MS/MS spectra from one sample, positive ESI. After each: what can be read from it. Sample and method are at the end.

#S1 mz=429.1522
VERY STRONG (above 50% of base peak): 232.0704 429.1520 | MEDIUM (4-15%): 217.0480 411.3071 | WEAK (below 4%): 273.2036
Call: Likely formula C21H26O8 ([M+Na]+, ion C21H26NaO8+). Elutes at 1.7 min.
Candidates for C21H26O8 [M+Na]+, with the chance of each: 0.45 COc1cc(C(O)C(CO)Oc2c(OC)cc(C=CCO)cc2OC)ccc1O; 0.03 COc1ccc(C(O)C(CO)Oc2c(OC)cc(C=CCO)cc2OC)cc1O; 0.52 not listed
Fragment ions: 217.0480: C10H10NaO4+; 232.0704: C11H13NaO4+•; 429.1520: C21H26NaO8+ (precursor)

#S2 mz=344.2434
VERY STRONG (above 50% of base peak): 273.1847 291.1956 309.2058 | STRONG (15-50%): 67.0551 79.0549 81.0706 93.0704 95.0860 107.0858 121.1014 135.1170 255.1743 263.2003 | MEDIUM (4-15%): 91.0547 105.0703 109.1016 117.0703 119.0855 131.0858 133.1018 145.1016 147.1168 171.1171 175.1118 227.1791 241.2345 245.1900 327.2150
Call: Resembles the [M+NH4]+ spectrum of alprostadil (CCCCCC(O)C=CC1C(O)CC(=O)C1CCCCCCC(=O)O, m/z 372.2744); the precursor differs by -C2H4. So [M+NH4]+ of C18H30O5. The formula is firmer than the structure. Elutes at 3.3 min.
Fragment ions: 67.0551: C5H7+; 79.0549: C6H7+; 81.0706: C6H9+; 91.0547: C7H7+; 93.0704: C7H9+; 95.0860: C7H11+; 105.0703: C8H9+; 107.0858: C8H11+; 109.1016: C8H13+; 117.0703: C9H9+; 119.0855: C9H11+; 121.1014: C9H13+; 131.0858: C10H11+; 133.1018: C10H13+; 135.1170: C10H15+; 145.1016: C11H13+; 175.1118: C12H15O+; 227.1791: C17H23+; 245.1900: C17H25O+ (loss of CH9NO4); 255.1743: C18H23O+ (loss of H11NO4); 263.2003: C17H27O2+ (loss of CH7NO3); 273.1847: C18H25O2+ (loss of H9NO3); 291.1956: C18H27O3+ (loss of 2 H2O + NH3); 309.2058: C18H29O4+ (loss of H2O + NH3)

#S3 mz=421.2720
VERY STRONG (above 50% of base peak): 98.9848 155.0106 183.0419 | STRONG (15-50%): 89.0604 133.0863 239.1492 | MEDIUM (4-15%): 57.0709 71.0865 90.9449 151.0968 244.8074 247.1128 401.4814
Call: Composition C21H42O6P+; not identified further. Another ion of the same compound would help confirm this. Elutes at 5.6 min.
Fragment ions: 57.0709: C4H9+; 71.0865: C5H11+; 98.9848: H4O4P+; 155.0106: C3H8O5P+; 183.0419: C5H12O5P+

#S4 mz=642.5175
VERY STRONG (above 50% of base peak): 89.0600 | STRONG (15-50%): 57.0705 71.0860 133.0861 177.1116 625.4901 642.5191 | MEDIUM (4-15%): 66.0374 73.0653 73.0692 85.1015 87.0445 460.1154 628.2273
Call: Likely formula C33H68O10 ([M+NH4]+, ion C33H72NO10+). Likely class: Organooxygen compounds. Elutes at 6.3 min.
Candidates for C33H68O10 [M+NH4]+, with the chance of each: 0.30 CCCCCCCCCCCCCCCOCCOCCOCCOCCOCCOCCOCCOCCOCCO; 0.70 not listed
Fragment ions: 57.0705: C4H9+; 71.0860: C5H11+; 73.0653: C4H9O+; 85.1015: C6H13+; 87.0445: C4H7O2+; 89.0600: C4H9O2+; 133.0861: C6H13O3+; 177.1116: C8H17O4+; 625.4901: C33H69O10+ (loss of NH3); 642.5191: C33H72NO10+ (precursor)

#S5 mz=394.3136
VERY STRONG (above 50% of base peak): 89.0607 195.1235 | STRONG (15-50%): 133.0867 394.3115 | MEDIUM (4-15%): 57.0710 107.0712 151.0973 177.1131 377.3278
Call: Likely formula C20H40O6 ([M+NH4]+, ion C20H44NO6+). Elutes at 6.7 min.
Candidates for C20H40O6 [M+NH4]+, with the chance of each: 0.11 CCCCCCCCCCCOCCOCCOCCOCCOC=O (in silico); 0.03 CCCCCCCCC=COCCOCCOCCOCCOCCO (in silico); 0.86 not listed
Fragment ions: 89.0607: C4H9O2+; 107.0712: C4H11O3+; 133.0867: C6H13O3+; 151.0973: C6H15O4+; 177.1131: C8H17O4+; 195.1235: C8H19O5+

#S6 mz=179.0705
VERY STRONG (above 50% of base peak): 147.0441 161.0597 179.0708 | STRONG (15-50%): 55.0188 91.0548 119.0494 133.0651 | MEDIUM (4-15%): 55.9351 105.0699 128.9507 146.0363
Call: Neutral formula C10H10O3 ([M+H]+); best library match Coniferyl aldehyde, SMILES COc1cc(C=CC=O)ccc1O. Elutes at 1.6 min.
Fragment ions: 55.0188: C3H3O+; 91.0548: C7H7+ benzyl/tropylium; 105.0699: C8H9+ (loss of C2H2O3); 119.0494: C8H7O+ (loss of C2H4O2); 133.0651: C9H9O+ (loss of CH2O2); 147.0441: C9H7O2+ coumaroyl acylium; 161.0597: C10H9O2+ (loss of H2O); 179.0708: C10H11O3+ (precursor)

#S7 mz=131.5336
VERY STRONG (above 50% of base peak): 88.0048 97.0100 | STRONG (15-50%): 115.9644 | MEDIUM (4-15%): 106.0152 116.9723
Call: Not annotated. Elutes at 5.6 min.

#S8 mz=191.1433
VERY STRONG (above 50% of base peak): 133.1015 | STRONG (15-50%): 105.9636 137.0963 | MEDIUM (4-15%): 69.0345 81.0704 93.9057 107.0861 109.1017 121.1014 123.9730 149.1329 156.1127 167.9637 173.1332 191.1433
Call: Composition C13H19O+; not identified further. Elutes at 1.7 min.
Candidates, with the chance of each: 0.06 CC1=CC(=O)CC(C)(C)C1C=CC(C)O as [M+H-H2O]+; 0.05 4-(2,6,6-Trimethylcyclohexa-1,3-dienyl)but-3-en-2-one, CC(=O)C=CC1=C(C)C=CCC1(C)C as [M+H]+; 0.04 CC(=O)C=CC1C(C)=CCC(O)C1(C)C as [M+H-H2O]+; 0.03 Megastigmatrienone, C=CC=CC1C(C)=CC(=O)CC1(C)C as [M+H]+; 0.82 not listed
Fragment ions: 69.0345: C4H5O+; 81.0704: C6H9+; 107.0861: C8H11+ (loss of C5H8O); 109.1017: C8H13+ (loss of C5H6O); 121.1014: C9H13+ (loss of C4H6O); 133.1015: C10H13+ (loss of C3H6O); 137.0963: C9H13O+ (loss of C4H6); 149.1329: C11H17+ (loss of C2H2O); 173.1332: C13H17+ (loss of H2O); 191.1433: C13H19O+ (precursor)

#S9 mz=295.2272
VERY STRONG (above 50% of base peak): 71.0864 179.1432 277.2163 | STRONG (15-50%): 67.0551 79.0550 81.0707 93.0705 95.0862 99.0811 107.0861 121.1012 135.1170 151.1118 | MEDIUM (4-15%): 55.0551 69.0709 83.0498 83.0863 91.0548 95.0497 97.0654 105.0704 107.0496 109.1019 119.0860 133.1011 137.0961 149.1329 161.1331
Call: Lipid FA 18:3;O (C18H30O3, [M+H]+), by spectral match. Elutes at 4.6 min.
Fragment ions: 55.0551: C4H7+; 67.0551: C5H7+; 69.0709: C5H9+; 71.0864: C5H11+; 79.0550: C6H7+; 81.0707: C6H9+; 83.0498: C5H7O+; 83.0863: C6H11+; 91.0548: C7H7+; 93.0705: C7H9+; 95.0497: C6H7O+; 95.0862: C7H11+; 97.0654: C6H9O+; 99.0811: C6H11O+; 105.0704: C8H9+; 107.0496: C7H7O+; 107.0861: C8H11+; 109.1019: C8H13+; 119.0860: C9H11+; 121.1012: C9H13+; 133.1011: C10H13+; 135.1170: C10H15+; 137.0961: C9H13O+; 149.1329: C11H17+; 151.1118: C10H15O+; 161.1331: C12H17+; 179.1432: C12H19O+; 277.2163: C18H29O2+ (loss of H2O)

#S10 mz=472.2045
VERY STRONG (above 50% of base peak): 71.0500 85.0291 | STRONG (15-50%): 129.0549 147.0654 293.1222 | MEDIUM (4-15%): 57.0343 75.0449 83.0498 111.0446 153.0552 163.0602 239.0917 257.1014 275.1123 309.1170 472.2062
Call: Composition C18H34NO13+; not identified further. Likely class: Organooxygen compounds. Elutes at 2.2 min.
Fragment ions: 57.0343: C3H5O+; 71.0500: C4H7O+; 75.0449: C3H7O2+; 83.0498: C5H7O+; 85.0291: C4H5O2+; 111.0446: C6H7O2+; 129.0549: C6H9O3+; 147.0654: C6H11O4+; 153.0552: C8H9O3+; 163.0602: C6H11O5+; 239.0917: C12H15O5+; 257.1014: C12H17O6+; 275.1123: C12H19O7+; 293.1222: C12H21O8+; 309.1170: C12H21O9+; 472.2062: C18H34NO13+ (precursor)

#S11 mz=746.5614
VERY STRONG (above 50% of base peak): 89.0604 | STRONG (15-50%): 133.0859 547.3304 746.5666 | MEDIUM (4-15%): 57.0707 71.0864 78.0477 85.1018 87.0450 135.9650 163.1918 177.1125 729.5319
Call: Likely formula C37H76O13 ([M+NH4]+, ion C37H80NO13+). Likely class: Organooxygen compounds. Elutes at 5.6 min.
Candidates for C37H76O13 [M+NH4]+, with the chance of each: 0.30 CCCCCCCCCCCCCOCCOCCOCCOCCOCCOCCOCCOCCOCCOCCOCCOCCO; 0.06 CC(C)CCCCCCCCCCOCCOCCOCCOCCOCCOCCOCCOCCOCCOCCOCCOCCO; 0.64 not listed
Fragment ions: 57.0707: C4H9+; 71.0864: C5H11+; 85.1018: C6H13+; 87.0450: C4H7O2+; 89.0604: C4H9O2+; 133.0859: C6H13O3+; 177.1125: C8H17O4+; 746.5666: C37H80NO13+ (precursor)

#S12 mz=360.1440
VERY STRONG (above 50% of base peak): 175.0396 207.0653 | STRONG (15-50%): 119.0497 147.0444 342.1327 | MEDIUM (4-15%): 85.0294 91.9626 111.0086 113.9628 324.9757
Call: Likely formula C19H21NO6 ([M+H]+, ion C19H22NO6+). Elutes at 1.6 min.
Candidates for C19H21NO6 [M+H]+, with the chance of each: 0.13 COc1cc(C=CC(=O)NCCc2ccc(O)c(O)c2)cc(OC)c1O; 0.04 COc1cc(C=CC(=O)NCC(O)c2ccc(O)cc2)cc(OC)c1O (in silico); 0.83 not listed
Fragment ions: 85.0294: C4H5O2+; 111.0086: C5H3O3+; 119.0497: C8H7O+; 147.0444: C9H7O2+; 175.0396: C10H7O3+; 207.0653: C11H11O4+; 342.1327: C19H20NO5+ (loss of H2O)

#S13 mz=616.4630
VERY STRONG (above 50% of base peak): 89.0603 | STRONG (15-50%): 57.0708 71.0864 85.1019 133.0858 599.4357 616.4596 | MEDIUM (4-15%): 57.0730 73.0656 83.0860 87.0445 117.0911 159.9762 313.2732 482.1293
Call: Likely formula C30H62O11 ([M+NH4]+, ion C30H66NO11+). Elutes at 4.4 min.
Candidates for C30H62O11 [M+NH4]+, with the chance of each: 0.46 CCCCCCCCCCOCCOCCOCCOCCOCCOCCOCCOCCOCCOCCO; 0.54 not listed
Fragment ions: 57.0708: C4H9+; 71.0864: C5H11+; 73.0656: C4H9O+; 83.0860: C6H11+; 85.1019: C6H13+; 87.0445: C4H7O2+; 89.0603: C4H9O2+; 117.0911: C6H13O2+; 133.0858: C6H13O3+; 313.2732: C19H37O3+; 599.4357: C30H63O11+ (loss of NH3); 616.4596: C30H66NO11+ (precursor)

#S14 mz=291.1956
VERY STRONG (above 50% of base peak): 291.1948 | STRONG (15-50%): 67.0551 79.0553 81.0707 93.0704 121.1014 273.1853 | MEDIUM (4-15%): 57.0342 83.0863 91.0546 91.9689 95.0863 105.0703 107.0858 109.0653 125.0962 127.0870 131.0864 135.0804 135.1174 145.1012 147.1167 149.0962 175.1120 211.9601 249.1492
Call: Composition C18H27O3+; not identified further. Elutes at 3.3 min.
Fragment ions: 57.0342: C3H5O+; 67.0551: C5H7+; 79.0553: C6H7+; 81.0707: C6H9+; 83.0863: C6H11+; 91.0546: C7H7+; 93.0704: C7H9+; 95.0863: C7H11+; 105.0703: C8H9+; 107.0858: C8H11+; 109.0653: C7H9O+; 121.1014: C9H13+; 125.0962: C8H13O+; 131.0864: C10H11+; 135.0804: C9H11O+; 135.1174: C10H15+; 145.1012: C11H13+; 147.1167: C11H15+; 149.0962: C10H13O+; 175.1120: C12H15O+; 249.1492: C15H21O3+ (loss of C3H6); 273.1853: C18H25O2+ (loss of H2O); 291.1948: C18H27O3+ (precursor)

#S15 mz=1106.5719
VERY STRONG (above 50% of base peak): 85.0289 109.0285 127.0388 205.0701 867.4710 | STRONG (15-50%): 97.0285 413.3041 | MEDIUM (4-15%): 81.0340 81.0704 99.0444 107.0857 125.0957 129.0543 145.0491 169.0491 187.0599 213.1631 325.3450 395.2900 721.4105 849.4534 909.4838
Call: Likely formula C53H84O23 ([M+NH4]+, ion C53H88NO23+). Likely class: Steroids and steroid derivatives. Elutes at 2.5 min.
Fragment ions: 81.0340: C5H5O+; 81.0704: C6H9+; 85.0289: C4H5O2+; 97.0285: C5H5O2+; 99.0444: C5H7O2+; 107.0857: C8H11+; 109.0285: C6H5O2+; 125.0957: C8H13O+; 127.0388: C6H7O3+; 129.0543: C6H9O3+; 145.0491: C6H9O4+; 169.0491: C8H9O4+; 187.0599: C8H11O5+; 205.0701: C8H13O6+; 213.1631: C16H21+; 413.3041: C27H41O3+; 867.4710: C45H71O16+; 909.4838: C47H73O17+

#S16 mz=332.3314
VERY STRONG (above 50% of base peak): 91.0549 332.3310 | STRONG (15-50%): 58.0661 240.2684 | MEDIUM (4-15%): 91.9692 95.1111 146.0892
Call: Composition C23H42N+; not identified further. Elutes at 4.8 min.
Fragment ions: 58.0661: C3H8N+; 91.0549: C7H7+; 240.2684: C16H34N+ (loss of C7H8); 332.3310: C23H42N+ (precursor)

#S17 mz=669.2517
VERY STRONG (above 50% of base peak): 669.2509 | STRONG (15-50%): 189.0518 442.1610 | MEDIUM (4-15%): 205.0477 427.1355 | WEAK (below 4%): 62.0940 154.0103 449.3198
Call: Likely formula C33H42O13 ([M+Na]+, ion C33H42NaO13+). Elutes at 2.0 min.
Candidates for C33H42O13 [M+Na]+, with the chance of each: 0.13 COc1cc(CC2COC(c3cc(OC)c(OC(CO)C(O)c4cc(OC)c(O)c(OC)c4)c(OC)c3)C2CO)cc(OC)c1O (in silico); 0.87 not listed
Fragment ions: 189.0518: C9H10NaO3+; 205.0477: C9H10NaO4+; 427.1355: C21H24NaO8+; 669.2509: C33H42NaO13+ (precursor)

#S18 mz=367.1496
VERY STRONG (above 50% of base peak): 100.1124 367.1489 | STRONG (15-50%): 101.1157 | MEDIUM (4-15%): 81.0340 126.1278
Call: Not annotated. Elutes at 1.9 min.

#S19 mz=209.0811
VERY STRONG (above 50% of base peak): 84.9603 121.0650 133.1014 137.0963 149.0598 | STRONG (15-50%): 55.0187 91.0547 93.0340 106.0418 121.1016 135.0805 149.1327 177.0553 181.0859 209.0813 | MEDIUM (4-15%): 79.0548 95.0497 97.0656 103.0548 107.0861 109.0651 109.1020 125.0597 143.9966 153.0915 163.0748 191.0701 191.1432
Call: Composition C11H13O4+; not identified further. Elutes at 1.7 min.
Fragment ions: 55.0187: C3H3O+; 79.0548: C6H7+; 91.0547: C7H7+; 93.0340: C6H5O+; 95.0497: C6H7O+; 97.0656: C6H9O+; 103.0548: C8H7+; 106.0418: C7H6O+•; 107.0861: C8H11+; 109.0651: C7H9O+; 109.1020: C8H13+ (loss of C3O4); 121.0650: C8H9O+ (loss of C3H4O3); 121.1016: C9H13+ (loss of C2O4); 125.0597: C7H9O2+ (loss of C4H4O2); 135.0805: C9H11O+ (loss of C2H2O3); 137.0963: C9H13O+ (loss of C2O3); 149.0598: C9H9O2+ (loss of C2H4O2); 153.0915: C9H13O2+ (loss of C2O2); 163.0748: C10H11O2+ (loss of CH2O2); 177.0553: C10H9O3+ (loss of CH4O); 181.0859: C10H13O3+ (loss of CO); 191.0701: C11H11O3+ (loss of H2O); 209.0813: C11H13O4+ (precursor)

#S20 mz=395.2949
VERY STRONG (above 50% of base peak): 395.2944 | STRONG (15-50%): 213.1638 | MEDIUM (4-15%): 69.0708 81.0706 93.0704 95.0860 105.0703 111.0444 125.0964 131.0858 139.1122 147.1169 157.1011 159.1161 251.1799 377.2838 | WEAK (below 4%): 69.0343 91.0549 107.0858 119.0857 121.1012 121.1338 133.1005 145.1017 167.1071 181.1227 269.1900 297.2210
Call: Composition C27H39O2+; not identified further. Elutes at 2.1 min.
Fragment ions: 69.0343: C4H5O+; 69.0708: C5H9+; 81.0706: C6H9+; 91.0549: C7H7+; 93.0704: C7H9+; 95.0860: C7H11+; 105.0703: C8H9+; 107.0858: C8H11+; 111.0444: C6H7O2+; 119.0857: C9H11+; 121.1012: C9H13+; 125.0964: C8H13O+; 131.0858: C10H11+; 133.1005: C10H13+; 139.1122: C9H15O+; 145.1017: C11H13+; 147.1169: C11H15+; 157.1011: C12H13+; 167.1071: C10H15O2+; 181.1227: C11H17O2+; 213.1638: C16H21+; 251.1799: C19H23+; 269.1900: C19H25O+; 297.2210: C21H29O+ (loss of C6H10O); 377.2838: C27H37O+ (loss of H2O); 395.2944: C27H39O2+ (precursor)

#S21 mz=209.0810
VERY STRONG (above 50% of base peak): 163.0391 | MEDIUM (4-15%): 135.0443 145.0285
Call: [M+H]+ of Ethyl caffeate (C11H12O4); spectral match. CCOC(=O)C=Cc1ccc(O)c(O)c1. Elutes at 2.2 min.
Fragment ions: 135.0443: C8H7O2+ (*C=Cc1ccc(O)c(O)c1); 145.0285: C9H5O2+ (loss of C2H8O2); 163.0391: C9H7O3+ caffeoyl acylium

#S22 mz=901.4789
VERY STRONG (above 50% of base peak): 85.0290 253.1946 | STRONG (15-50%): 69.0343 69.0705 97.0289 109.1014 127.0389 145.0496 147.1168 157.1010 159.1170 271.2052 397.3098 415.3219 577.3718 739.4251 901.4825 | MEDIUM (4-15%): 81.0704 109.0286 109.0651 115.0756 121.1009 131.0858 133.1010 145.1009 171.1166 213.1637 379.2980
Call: Composition C45H73O18+; not identified further. Elutes at 2.0 min.
Fragment ions: 69.0343: C4H5O+; 69.0705: C5H9+; 81.0704: C6H9+; 85.0290: C4H5O2+; 97.0289: C5H5O2+; 109.0286: C6H5O2+; 109.0651: C7H9O+; 109.1014: C8H13+; 115.0756: C6H11O2+; 121.1009: C9H13+; 127.0389: C6H7O3+; 131.0858: C10H11+; 133.1010: C10H13+; 145.0496: C6H9O4+; 145.1009: C11H13+; 147.1168: C11H15+; 157.1010: C12H13+; 159.1170: C12H15+; 171.1166: C13H15+; 213.1637: C16H21+; 253.1946: C19H25+; 271.2052: C19H27O+; 397.3098: C27H41O2+; 415.3219: C27H43O3+; 577.3718: C33H53O8+; 739.4251: C39H63O13+; 901.4825: C45H73O18+ (precursor)

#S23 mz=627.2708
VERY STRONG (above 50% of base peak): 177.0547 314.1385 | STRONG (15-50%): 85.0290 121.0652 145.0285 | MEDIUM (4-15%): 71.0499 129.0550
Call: Composition C36H39N2O8+; not identified further. Elutes at 2.0 min.
Fragment ions: 71.0499: C4H7O+; 85.0290: C4H5O2+; 121.0652: C8H9O+; 129.0550: C6H9O3+; 145.0285: C9H5O2+; 177.0547: C10H9O3+; 314.1385: C18H20NO4+

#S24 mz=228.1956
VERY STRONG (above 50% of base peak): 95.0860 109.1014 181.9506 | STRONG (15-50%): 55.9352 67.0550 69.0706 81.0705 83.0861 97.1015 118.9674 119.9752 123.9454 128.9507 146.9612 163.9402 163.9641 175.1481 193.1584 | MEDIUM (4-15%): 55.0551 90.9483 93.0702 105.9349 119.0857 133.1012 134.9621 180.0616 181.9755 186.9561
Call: Composition C13H26NO2+; not identified further. Likely class: Carboxylic acids and derivatives. Elutes at 2.9 min.
Fragment ions: 55.0551: C4H7+; 67.0550: C5H7+; 69.0706: C5H9+; 81.0705: C6H9+; 83.0861: C6H11+; 93.0702: C7H9+; 95.0860: C7H11+; 97.1015: C7H13+; 109.1014: C8H13+; 119.0857: C9H11+; 133.1012: C10H13+ (loss of C3H13NO2); 175.1481: C13H19+ (loss of 2 H2O + NH3); 193.1584: C13H21O+ (loss of H2O + NH3)

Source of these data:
Sample origin: Solanum tuberosum
Instrument: Orbitrap
Study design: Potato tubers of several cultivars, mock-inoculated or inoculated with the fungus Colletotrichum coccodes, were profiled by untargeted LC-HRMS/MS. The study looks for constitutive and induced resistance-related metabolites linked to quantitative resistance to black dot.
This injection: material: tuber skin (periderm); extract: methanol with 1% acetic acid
